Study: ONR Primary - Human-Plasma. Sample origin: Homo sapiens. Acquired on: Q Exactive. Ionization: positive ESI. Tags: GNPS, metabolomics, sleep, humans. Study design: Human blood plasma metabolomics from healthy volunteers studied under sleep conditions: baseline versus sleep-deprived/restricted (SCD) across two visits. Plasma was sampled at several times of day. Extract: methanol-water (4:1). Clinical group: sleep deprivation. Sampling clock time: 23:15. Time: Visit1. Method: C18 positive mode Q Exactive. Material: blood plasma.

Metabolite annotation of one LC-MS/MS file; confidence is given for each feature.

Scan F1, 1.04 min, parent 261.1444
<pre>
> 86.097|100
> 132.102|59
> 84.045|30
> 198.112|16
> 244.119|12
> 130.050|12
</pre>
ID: Level 2: gamma-Glutamylleucine | C11H20N2O5 | [M+H]+ | CC(C)CC(N=C(O)CCC(N)C(=O)O)C(=O)O Isomers are not excluded.
Assigned peaks: 244.119 C11H18NO5+ loss of NH3; 198.112 C10H16NO3+ loss of CH5NO2; 132.102 C6H14NO2+; 130.050 C5H8NO3+; 86.097 C5H12N+; 84.045 C4H6NO+

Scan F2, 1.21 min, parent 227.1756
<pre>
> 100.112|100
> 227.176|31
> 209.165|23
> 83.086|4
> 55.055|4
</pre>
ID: Ion formula C12H23N2O2+; adduct and structure open. (p = 1.00).
Assigned peaks: 227.176 C12H23N2O2+ precursor; 209.165 C12H21N2O+ loss of H2O; 100.112 C6H14N+; 83.086 C6H11+

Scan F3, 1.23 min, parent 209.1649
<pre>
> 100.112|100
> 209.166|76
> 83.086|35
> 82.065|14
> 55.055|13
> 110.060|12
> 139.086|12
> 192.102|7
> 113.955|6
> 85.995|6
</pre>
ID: Ion formula C12H21N2O+; adduct and structure open. (p = 1.00).
Assigned peaks: 209.166 C12H21N2O+ precursor; 139.086 C7H11N2O+ loss of C5H10; 110.060 C6H8NO+ loss of C6H13N; 100.112 C6H14N+; 83.086 C6H11+; 82.065 C5H8N+; 55.055 C4H7+

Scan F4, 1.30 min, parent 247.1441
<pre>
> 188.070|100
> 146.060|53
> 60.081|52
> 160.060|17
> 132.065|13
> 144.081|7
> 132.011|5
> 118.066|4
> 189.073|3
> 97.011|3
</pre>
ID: Ion formula C14H19N2O2+; adduct and structure open. (p = 1.00).
Assigned peaks: 188.070 C11H10NO2+ loss of C3H9N; 146.060 C9H8NO+; 144.081 C10H10N+; 60.081 C3H10N+

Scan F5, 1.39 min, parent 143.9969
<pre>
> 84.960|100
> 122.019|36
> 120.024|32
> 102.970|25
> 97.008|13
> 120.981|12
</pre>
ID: Not annotated.

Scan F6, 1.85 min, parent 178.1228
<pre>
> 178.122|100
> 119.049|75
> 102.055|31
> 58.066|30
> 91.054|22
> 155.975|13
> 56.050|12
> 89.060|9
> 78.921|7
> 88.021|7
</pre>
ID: Ion formula C11H16NO+; adduct and structure open. (p = 1.00).
Assigned peaks: 178.122 C11H16NO+ precursor; 119.049 C8H7O+ loss of C3H9N; 91.054 C7H7+ loss of C4H9NO; 58.066 C3H8N+; 56.050 C3H6N+
Possible structures for C11H16NO [M]+ (probability): (3-formylphenyl)methyl-trimethylazanium, C[N+](C)(C)Cc1cccc(C=O)c1, p=34%; (2-formylphenyl)methyl-trimethylazanium, C[N+](C)(C)Cc1ccccc1C=O, p=27%; trimethyl(phenacyl)azanium, C[N+](C)(C)CC(=O)c1ccccc1, p=16%; (4-formylphenyl)methyl-trimethylazanium, C[N+](C)(C)Cc1ccc(C=O)cc1, p=4%; not listed, p=19%

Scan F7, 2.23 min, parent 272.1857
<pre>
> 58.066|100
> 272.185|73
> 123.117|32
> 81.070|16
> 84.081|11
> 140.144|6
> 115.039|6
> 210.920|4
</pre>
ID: Ion C14H26NO4+, likely [M+H]+ of C14H25NO4; structure open. Class: Fatty Acyls. (p = 0.98).
Assigned peaks: 272.185 C14H26NO4+ precursor; 140.144 C9H18N+; 123.117 C9H15+; 115.039 C5H7O3+; 84.081 C5H10N+; 81.070 C6H9+; 58.066 C3H8N+
Possible structures for C14H25NO4 [M+H]+ (probability): COC(=O)CCC(=O)OC1CC(C)(C)NC(C)(C)C1, p=25%; CC1(C)CC(OC(=O)CCCC(=O)O)CC(C)(C)N1, p=23%; CC(CC(=O)OC1CC(C)(C)NC(C)(C)C1)C(=O)O, p=4%; not listed, p=48%

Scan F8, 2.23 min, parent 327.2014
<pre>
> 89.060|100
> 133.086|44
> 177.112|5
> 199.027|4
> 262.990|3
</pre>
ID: [M+H]+ of C14H30O8: heptaethylene glycol, OCCOCCOCCOCCOCCOCCOCCO. Class: Organooxygen compounds. (p = 0.97).
Assigned peaks: 177.112 C8H17O4+ (piece *CCOCCOCCOCCO); 133.086 C6H13O3+ (piece *CCOCCOCCO); 89.060 C4H9O2+ (piece *CCOCCO)
Possible structures for C14H30O8 [M+H]+ (probability): heptaethylene glycol, OCCOCCOCCOCCOCCOCCOCCO, p=97%; not listed, p=3%

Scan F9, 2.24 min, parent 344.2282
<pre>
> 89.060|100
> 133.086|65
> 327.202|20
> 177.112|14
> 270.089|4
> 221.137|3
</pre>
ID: [M+NH4]+ of C14H30O8: heptaethylene glycol, OCCOCCOCCOCCOCCOCCOCCO. (p = 0.96).
Assigned peaks: 327.202 C14H31O8+ loss of NH3; 177.112 C8H17O4+ (piece *CCOCCOCCOCCO); 133.086 C6H13O3+ (piece *CCOCCOCCO); 89.060 C4H9O2+ (piece *CCOCCO)
Possible structures for C14H30O8 [M+NH4]+ (probability): heptaethylene glycol, OCCOCCOCCOCCOCCOCCOCCO, p=96%; not listed, p=4%

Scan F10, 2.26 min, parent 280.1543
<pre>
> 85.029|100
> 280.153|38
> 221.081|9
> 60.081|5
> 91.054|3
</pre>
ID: Ion formula C15H22NO4+; adduct and structure open. Class: Fatty Acyls. (p = 1.00).
Assigned peaks: 280.153 C15H22NO4+ precursor; 221.081 C12H13O4+ loss of C3H9N; 85.029 C4H5O2+; 60.081 C3H10N+

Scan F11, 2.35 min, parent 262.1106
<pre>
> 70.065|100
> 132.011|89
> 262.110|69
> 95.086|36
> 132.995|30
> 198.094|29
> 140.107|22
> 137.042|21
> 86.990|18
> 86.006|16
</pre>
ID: Ion C11H20NO4S+, likely [M+H]+ of C11H19NO4S; structure open. (p = 0.88).
Assigned peaks: 262.110 C11H20NO4S+ precursor; 198.094 C10H16NOS+ loss of CH2O2 + H2O; 140.107 C8H14NO+; 137.042 C8H9S+; 132.995 C4H5O3S+; 132.011 C4H6NO2S+; 95.086 C7H11+; 86.990 C3H3OS+; 86.006 C3H4NS+; 70.065 C4H8N+
Possible structures for C11H19NO4S [M+H]+ (probability): O=C(O)CCCCCCC1NC(C(=O)O)CS1 (in silico), p=19%; not listed, p=81%

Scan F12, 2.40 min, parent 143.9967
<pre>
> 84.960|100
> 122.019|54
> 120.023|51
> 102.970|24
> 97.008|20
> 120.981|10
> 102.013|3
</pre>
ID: Not annotated.

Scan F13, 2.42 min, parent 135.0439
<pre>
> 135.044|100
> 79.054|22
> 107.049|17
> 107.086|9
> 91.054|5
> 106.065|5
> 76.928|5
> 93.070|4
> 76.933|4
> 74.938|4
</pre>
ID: Ion formula C8H7O2+; adduct and structure open. (p = 1.00).
Assigned peaks: 135.044 C8H7O2+ precursor; 107.049 C7H7O+ loss of CO; 91.054 C7H7+ loss of CO2; 79.054 C6H7+ loss of C2O2
Possible structures (probability): Phthalide, O=C1OCc2ccccc21 as [M+H]+, p=34%; Mandelic acid, O=C(O)C(O)c1ccccc1 as [M+H-H2O]+, p=5%; 2-(hydroxymethyl)benzoic acid, O=C(O)c1ccccc1CO as [M+H-H2O]+, p=4%; not listed, p=57%

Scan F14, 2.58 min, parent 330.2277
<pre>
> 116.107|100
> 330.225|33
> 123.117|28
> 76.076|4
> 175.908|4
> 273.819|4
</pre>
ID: Ion C17H32NO5+, likely [M+H]+ of C17H31NO5; structure open. Class: Fatty Acyls. (p = 0.94).
Assigned peaks: 330.225 C17H32NO5+ precursor; 123.117 C9H15+; 116.107 C6H14NO+; 76.076 C3H10NO+
Possible structures for C17H31NO5 [M+H]+ (probability): COCCN1C(C)(C)CC(OC(=O)CCCC(=O)O)CC1(C)C (in silico), p=9%; COCCN1C(C)(C)CC(OC(=O)CCC(=O)OC)CC1(C)C (in silico), p=6%; not listed, p=85%

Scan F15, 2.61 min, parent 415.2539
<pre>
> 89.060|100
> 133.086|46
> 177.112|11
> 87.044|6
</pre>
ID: [M+H]+ of C18H38O10: Nonaethylene glycol, OCCOCCOCCOCCOCCOCCOCCOCCOCCO. (p = 0.92).
Assigned peaks: 177.112 C8H17O4+ (piece *CCOCCOCCOCCO); 133.086 C6H13O3+ (piece *CCOCCOCCO); 89.060 C4H9O2+ (piece *CCOCCO); 87.044 C4H7O2+
Possible structures for C18H38O10 [M+H]+ (probability): Nonaethylene glycol, OCCOCCOCCOCCOCCOCCOCCOCCOCCO, p=92%; not listed, p=8%

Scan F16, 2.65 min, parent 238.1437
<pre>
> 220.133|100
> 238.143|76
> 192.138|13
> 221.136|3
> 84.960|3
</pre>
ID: Ion C13H20NO3+, likely [M+H]+ of C13H19NO3; structure open. (p = 0.81).
Assigned peaks: 238.143 C13H20NO3+ precursor; 220.133 C13H18NO2+ loss of H2O; 192.138 C12H18NO+ loss of CH2O2

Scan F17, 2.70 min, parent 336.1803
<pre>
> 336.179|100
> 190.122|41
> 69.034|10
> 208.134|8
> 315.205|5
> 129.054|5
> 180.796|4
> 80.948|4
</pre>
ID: Ion formula C18H26NO5+; adduct and structure open. (p = 0.98).
Assigned peaks: 336.179 C18H26NO5+ precursor; 208.134 C12H18NO2+; 190.122 C12H16NO+; 129.054 C6H9O3+; 69.034 C4H5O+

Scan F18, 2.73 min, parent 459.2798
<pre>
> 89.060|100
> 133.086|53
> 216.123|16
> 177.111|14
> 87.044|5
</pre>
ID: [M+H]+ of C20H42O11: decaethylene glycol, OCCOCCOCCOCCOCCOCCOCCOCCOCCOCCO. Class: Organooxygen compounds. (p = 0.90).
Assigned peaks: 177.111 C8H17O4+ (piece *CCOCCOCCOCCO); 133.086 C6H13O3+ (piece *CCOCCOCCO); 89.060 C4H9O2+ (piece *CCOCCO); 87.044 C4H7O2+
Possible structures for C20H42O11 [M+H]+ (probability): decaethylene glycol, OCCOCCOCCOCCOCCOCCOCCOCCOCCOCCO, p=90%; not listed, p=10%

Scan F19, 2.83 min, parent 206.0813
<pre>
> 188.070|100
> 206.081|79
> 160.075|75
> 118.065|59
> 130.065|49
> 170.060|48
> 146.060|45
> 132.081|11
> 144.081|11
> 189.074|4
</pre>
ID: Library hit: Indolelactic acid; C11H11NO3; [M+H]+; O=C(O)C(O)Cc1c[nH]c2ccccc12.
Assigned peaks: 206.081 C11H12NO3+ precursor; 188.070 C11H10NO2+ loss of H2O; 170.060 C11H8NO+ loss of 2 H2O; 160.075 C10H10NO+ loss of CH2O2; 146.060 C9H8NO+ loss of C2H4O2; 144.081 C10H10N+ loss of CH2O3; 132.081 C9H10N+ (piece *Cc1c[nH]c2ccccc12); 130.065 C9H8N+ indolylmethyl (quinolinium); 118.065 C8H8N+ (piece *c1c[nH]c2ccccc12)

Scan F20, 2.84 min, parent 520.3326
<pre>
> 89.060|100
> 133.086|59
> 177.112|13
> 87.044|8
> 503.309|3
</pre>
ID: Putatively undecaethylene glycol (C22H46O12, [M+NH4]+): OCCOCCOCCOCCOCCOCCOCCOCCOCCOCCOCCO.
Assigned peaks: 177.112 C8H17O4+ (piece *CCOCCOCCOCCO); 133.086 C6H13O3+ (piece *CCOCCOCCO); 89.060 C4H9O2+ (piece *CCOCCO); 87.044 C4H7O2+

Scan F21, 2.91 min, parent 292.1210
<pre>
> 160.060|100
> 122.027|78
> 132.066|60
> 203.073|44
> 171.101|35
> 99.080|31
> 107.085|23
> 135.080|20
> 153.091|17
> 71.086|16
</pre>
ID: Ion C12H22NO5S+, likely [M+H]+ of C12H21NO5S; structure open. (p = 0.93).
Assigned peaks: 203.073 C9H15O3S+ loss of C3H7NO2; 171.101 C9H15O3+; 160.060 C6H10NO4+; 153.091 C9H13O2+; 135.080 C9H11O+; 132.066 C5H10NO3+; 122.027 C3H8NO2S+; 107.085 C8H11+; 99.080 C6H11O+; 71.086 C5H11+

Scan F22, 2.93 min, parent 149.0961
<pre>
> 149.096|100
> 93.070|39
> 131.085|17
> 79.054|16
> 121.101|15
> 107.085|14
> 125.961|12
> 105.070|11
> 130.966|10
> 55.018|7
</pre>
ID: Ion formula C10H13O+; adduct and structure open. (p = 1.00).
Assigned peaks: 149.096 C10H13O+ precursor; 131.085 C10H11+ loss of H2O; 121.101 C9H13+ loss of CO; 107.085 C8H11+ loss of C2H2O; 105.070 C8H9+ loss of C2H4O; 93.070 C7H9+ loss of C3H4O; 79.054 C6H7+ loss of C4H6O; 55.018 C3H3O+ loss of C7H10
Possible structures for C10H14O2 [M+H-H2O]+ (probability): 4-cyclohexa-1,5-dien-1-ylbutanoic acid, O=C(O)CCCC1=CCCC=C1, p=4%; not listed, p=96%

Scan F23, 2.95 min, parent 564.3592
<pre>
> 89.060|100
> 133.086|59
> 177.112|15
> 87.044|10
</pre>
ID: [M+NH4]+, C24H50O13, OCCOCCOCCOCCOCCOCCOCCOCCOCCOCCOCCOCCO, dodecaethylene glycol [level 2].
Assigned peaks: 177.112 C8H17O4+ (piece *CCOCCOCCOCCO); 133.086 C6H13O3+ (piece *CCOCCOCCO); 89.060 C4H9O2+ (piece *CCOCCO); 87.044 C4H7O2+

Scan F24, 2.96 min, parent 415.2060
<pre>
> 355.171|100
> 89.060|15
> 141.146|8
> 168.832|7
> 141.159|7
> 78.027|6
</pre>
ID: Unknown.

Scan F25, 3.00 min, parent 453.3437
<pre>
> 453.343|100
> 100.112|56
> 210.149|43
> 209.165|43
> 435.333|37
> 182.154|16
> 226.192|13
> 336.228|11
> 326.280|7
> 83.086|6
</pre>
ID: Ion formula C24H45N4O4+; adduct and structure open. Class: Lactams. (p = 1.00).
Assigned peaks: 453.343 C24H45N4O4+ precursor; 435.333 C24H43N4O3+ loss of H2O; 336.228 C18H30N3O3+; 326.280 C18H36N3O2+; 226.192 C12H24N3O+; 210.149 C12H20NO2+; 209.165 C12H21N2O+; 182.154 C11H20NO+; 100.112 C6H14N+; 83.086 C6H11+

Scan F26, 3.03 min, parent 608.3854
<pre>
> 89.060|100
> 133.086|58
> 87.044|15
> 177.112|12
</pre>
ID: [M+NH4]+ of C26H54O14. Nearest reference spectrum HO-PEG13-OH, OCCOCCOCCOCCOCCOCCOCCOCCOCCOCCOCCOCCOCCO; the fit is partial, so an isomer is as likely.
Assigned peaks: 177.112 C8H17O4+; 133.086 C6H13O3+; 89.060 C4H9O2+; 87.044 C4H7O2+

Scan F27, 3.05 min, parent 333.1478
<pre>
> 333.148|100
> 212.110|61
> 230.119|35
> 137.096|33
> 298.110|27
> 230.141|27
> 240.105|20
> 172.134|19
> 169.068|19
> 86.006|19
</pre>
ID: Ion C14H25N2O5S+, likely [M+H]+ of C14H24N2O5S; structure open. (p = 0.90).
Assigned peaks: 333.148 C14H25N2O5S+ precursor; 298.110 C14H20NO4S+ loss of H2O + NH3; 240.105 C12H18NO2S+ loss of C2H7NO3; 230.141 C14H18N2O+•; 212.110 C11H18NOS+; 172.134 C9H18NO2+; 169.068 C9H13OS+; 137.096 C9H13O+; 86.006 C3H4NS+
Possible structures for C14H24N2O5S [M+H]+ (probability): O=C(O)CCCCCCCC1NC(C(=O)NCC(=O)O)CS1 (in silico), p=17%; not listed, p=83%

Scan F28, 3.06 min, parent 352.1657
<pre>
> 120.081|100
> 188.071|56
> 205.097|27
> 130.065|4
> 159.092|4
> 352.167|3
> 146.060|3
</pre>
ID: H-phe-trp-oh, C20H21N3O3, [M+H]+, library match (level 2). SMILES NC(Cc1ccccc1)C(=O)NC(Cc1c[nH]c2ccccc12)C(=O)O.
Assigned peaks: 352.167 C20H22N3O3+ precursor; 205.097 C11H13N2O2+ (piece *NC(Cc1c[nH]c2ccccc12)C(=O)O); 188.071 C11H10NO2+ (piece *C(Cc1c[nH]c2ccccc12)C(=O)O); 159.092 C10H11N2+ tryptophan immonium; 146.060 C9H8NO+; 130.065 C9H8N+ indolylmethyl (quinolinium); 120.081 C8H10N+ phenylalanine immonium

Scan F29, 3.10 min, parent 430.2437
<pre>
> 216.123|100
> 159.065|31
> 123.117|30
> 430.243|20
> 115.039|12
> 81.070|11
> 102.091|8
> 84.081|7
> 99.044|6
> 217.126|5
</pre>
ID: Ion formula C21H36NO8+; adduct and structure open. Class: Carboxylic acids and derivatives. (p = 0.99).
Assigned peaks: 430.243 C21H36NO8+ precursor; 216.123 C10H18NO4+; 159.065 C7H11O4+; 123.117 C9H15+; 115.039 C5H7O3+; 102.091 C5H12NO+; 99.044 C5H7O2+; 84.081 C5H10N+; 81.070 C6H9+

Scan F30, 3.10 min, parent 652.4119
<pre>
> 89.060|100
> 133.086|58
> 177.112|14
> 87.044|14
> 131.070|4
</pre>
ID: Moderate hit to HO-PEG14-OH, O(CCOCCOCCOCCOCCO)CCOCCOCCOCCOCCOCCOCCOCCOCCO; C28H58O15 as [M+NH4]+. The formula is firmer than the structure.
Assigned peaks: 177.112 C8H17O4+; 133.086 C6H13O3+; 131.070 C6H11O3+; 89.060 C4H9O2+; 87.044 C4H7O2+

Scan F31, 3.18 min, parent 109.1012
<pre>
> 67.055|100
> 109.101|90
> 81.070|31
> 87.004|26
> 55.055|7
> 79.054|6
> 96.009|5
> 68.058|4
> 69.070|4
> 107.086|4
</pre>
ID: Ion formula C8H13+; adduct and structure open. (p = 1.00).
Assigned peaks: 109.101 C8H13+ precursor; 81.070 C6H9+ loss of C2H4; 79.054 C6H7+ loss of C2H6; 67.055 C5H7+ loss of C3H6; 55.055 C4H7+ loss of C4H6

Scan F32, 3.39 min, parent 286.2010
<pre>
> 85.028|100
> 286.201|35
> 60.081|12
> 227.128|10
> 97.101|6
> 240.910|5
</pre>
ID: Ion formula C15H28NO4+; adduct and structure open. (p = 1.00).
Assigned peaks: 286.201 C15H28NO4+ precursor; 227.128 C12H19O4+ loss of C3H9N; 97.101 C7H13+; 85.028 C4H5O2+; 60.081 C3H10N+

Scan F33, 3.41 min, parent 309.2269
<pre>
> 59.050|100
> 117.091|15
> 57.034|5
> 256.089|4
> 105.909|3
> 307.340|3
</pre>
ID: Ion C15H33O6+, likely [M+H]+ of C15H32O6; structure open. (p = 0.99).
Assigned peaks: 117.091 C6H13O2+; 59.050 C3H7O+; 57.034 C3H5O+
Possible structures for C15H32O6 [M+H]+ (probability): PPG (5), CC(O)COC(C)COC(C)COC(C)COC(C)CO, p=28%; CC(O)COCC(C)OC(C)COCC(C)OC(C)CO, p=8%; CC(O)COC(C)COCC(C)OCC(C)OCC(C)O, p=4%; OCCCOCCCOCCCOCCCOCCCO, p=3%; not listed, p=57%

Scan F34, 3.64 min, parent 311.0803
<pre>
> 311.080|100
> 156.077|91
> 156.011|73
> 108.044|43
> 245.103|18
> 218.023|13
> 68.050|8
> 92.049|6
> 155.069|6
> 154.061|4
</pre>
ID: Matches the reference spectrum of Sulfadimethoxine. Formula C12H14N4O4S, ion [M+H]+, structure COc1cc(NS(=O)(=O)c2ccc(N)cc2)nc(OC)n1. The spectrum does not separate it from Sulfadoxine (COc1ncnc(NS(=O)(=O)c2ccc(N)cc2)c1OC).
Assigned peaks: 311.080 C12H15N4O4S+ precursor; 245.103 C12H13N4O2+ loss of H2O2S; 218.023 C6H8N3O4S+ loss of C6H7N; 156.077 C6H10N3O2+; 156.011 C6H6NO2S+; 154.061 C6H8N3O2+; 108.044 C6H6NO+; 92.049 C6H6N+

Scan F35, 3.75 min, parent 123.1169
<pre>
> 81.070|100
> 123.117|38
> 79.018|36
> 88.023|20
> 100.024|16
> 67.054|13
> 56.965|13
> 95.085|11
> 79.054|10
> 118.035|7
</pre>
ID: Ion formula C9H15+; adduct and structure open. (p = 1.00).
Assigned peaks: 123.117 C9H15+ precursor; 95.085 C7H11+ loss of C2H4; 81.070 C6H9+ loss of C3H6; 79.054 C6H7+ loss of C3H8; 67.054 C5H7+ loss of C4H8

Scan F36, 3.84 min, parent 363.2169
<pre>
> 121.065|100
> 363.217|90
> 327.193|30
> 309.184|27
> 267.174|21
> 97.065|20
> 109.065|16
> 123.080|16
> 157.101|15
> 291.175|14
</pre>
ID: Neutral formula C21H30O5 ([M+H]+); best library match Hydrocortisone, SMILES CC12CCC(=O)C=C1CCC1C2C(O)CC2(C)C1CCC2(O)C(=O)CO.
Assigned peaks: 363.217 C21H31O5+ precursor; 309.184 C21H25O2+ loss of 3 H2O; 291.175 C21H23O+ loss of H8O4; 267.174 C19H23O+ loss of C2H8O4; 157.101 C12H13+; 123.080 C8H11O+; 121.065 C8H9O+; 109.065 C7H9O+; 97.065 C6H9O+

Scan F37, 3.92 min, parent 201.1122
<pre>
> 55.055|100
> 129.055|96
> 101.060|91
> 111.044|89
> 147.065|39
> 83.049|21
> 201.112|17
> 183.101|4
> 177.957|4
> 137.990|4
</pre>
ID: Ion formula C10H17O4+; adduct and structure open. (p = 1.00).
Assigned peaks: 201.112 C10H17O4+ precursor; 183.101 C10H15O3+ loss of H2O; 147.065 C6H11O4+ loss of C4H6; 129.055 C6H9O3+ loss of C4H8O; 111.044 C6H7O2+ loss of C4H10O2; 101.060 C5H9O2+; 83.049 C5H7O+; 55.055 C4H7+

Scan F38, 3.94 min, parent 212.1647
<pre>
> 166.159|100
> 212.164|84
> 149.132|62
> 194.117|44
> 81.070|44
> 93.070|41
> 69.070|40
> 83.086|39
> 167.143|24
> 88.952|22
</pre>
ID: Ion formula C12H22NO2+; adduct and structure open. (p = 1.00).
Assigned peaks: 212.164 C12H22NO2+ precursor; 167.143 C11H19O+ loss of CH3NO; 166.159 C11H20N+ loss of CH2O2; 149.132 C11H17+ loss of CH5NO2; 93.070 C7H9+; 83.086 C6H11+; 81.070 C6H9+; 69.070 C5H9+
